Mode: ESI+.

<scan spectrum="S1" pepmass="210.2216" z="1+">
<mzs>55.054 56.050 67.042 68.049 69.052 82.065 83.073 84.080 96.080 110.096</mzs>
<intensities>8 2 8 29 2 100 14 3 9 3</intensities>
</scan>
Ion C14H28N+, likely [M+H]+ of C14H27N; structure open. (p = 0.97). Retention 7.8 min.
Assigned peaks: 96.080: C6H10N+; 82.065: C5H8N+; 68.049: C4H6N+; 55.054: C4H7+
Candidates for C14H27N [M+H]+, with the chance of each: 5-decyl-2,3-dihydro-1H-pyrrole, CCCCCCCCCCC1=CCCN1 (0.19); CCCCCCCCCC1CCN=C1C (in silico) (0.15); none of these (0.66)

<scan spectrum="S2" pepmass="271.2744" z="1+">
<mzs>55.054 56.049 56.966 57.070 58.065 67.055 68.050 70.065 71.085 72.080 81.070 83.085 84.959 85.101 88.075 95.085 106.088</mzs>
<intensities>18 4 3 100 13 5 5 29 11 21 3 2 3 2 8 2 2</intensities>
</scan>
Ion C16H35N2O+, likely [M+H]+ of C16H34N2O; structure open. (p = 0.82). Retention 7.9 min.
Assigned peaks: 88.075: C4H10NO+; 72.080: C4H10N+; 71.085: C5H11+; 70.065: C4H8N+; 67.055: C5H7+; 58.065: C3H8N+; 57.070: C4H9+; 56.049: C3H6N+; 55.054: C4H7+

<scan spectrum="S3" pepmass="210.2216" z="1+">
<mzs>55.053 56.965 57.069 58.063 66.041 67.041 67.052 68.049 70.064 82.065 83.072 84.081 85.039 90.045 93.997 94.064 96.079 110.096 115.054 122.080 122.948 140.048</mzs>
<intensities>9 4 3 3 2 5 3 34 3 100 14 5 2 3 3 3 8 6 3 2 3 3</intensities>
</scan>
Ion C14H28N+, likely [M+H]+ of C14H27N; structure open. (p = 0.95). Retention 7.9 min.
Assigned peaks: 110.096: C7H12N+; 84.081: C5H10N+; 82.065: C5H8N+; 68.049: C4H6N+; 55.053: C4H7+
Candidates for C14H27N [M+H]+, with the chance of each: 5-decyl-2,3-dihydro-1H-pyrrole, CCCCCCCCCCC1=CCCN1 (0.19); CCCCCCCCCC1CCN=C1C (in silico) (0.15); none of these (0.66)

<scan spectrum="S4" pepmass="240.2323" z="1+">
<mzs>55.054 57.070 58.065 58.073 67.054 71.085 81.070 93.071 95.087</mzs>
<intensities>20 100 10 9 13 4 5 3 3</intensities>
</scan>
The ion is C15H30NO+. (p = 1.00). Retention 8.0 min.
Assigned peaks: 81.070: C6H9+; 71.085: C5H11+; 67.054: C5H7+; 58.065: C3H8N+; 57.070: C4H9+; 55.054: C4H7+

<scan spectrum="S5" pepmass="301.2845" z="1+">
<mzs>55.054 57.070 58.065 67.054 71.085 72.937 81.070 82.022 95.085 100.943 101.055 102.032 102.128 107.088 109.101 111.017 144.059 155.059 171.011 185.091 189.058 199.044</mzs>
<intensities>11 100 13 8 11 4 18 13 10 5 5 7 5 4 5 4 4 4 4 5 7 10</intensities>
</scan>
The ion is C17H37N2O2+. (p = 0.92). Retention 8.2 min.
Assigned peaks: 109.101: C8H13+; 102.128: C6H16N+; 95.085: C7H11+; 81.070: C6H9+; 71.085: C5H11+; 67.054: C5H7+; 58.065: C3H8N+; 57.070: C4H9+; 55.054: C4H7+

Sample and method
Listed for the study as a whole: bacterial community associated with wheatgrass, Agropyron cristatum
Instrument: Agilent iFunnel 6550 Q-ToF LC/MS System
Study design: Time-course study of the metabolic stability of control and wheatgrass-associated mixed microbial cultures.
Sample: material: mixed microbial culture
Title: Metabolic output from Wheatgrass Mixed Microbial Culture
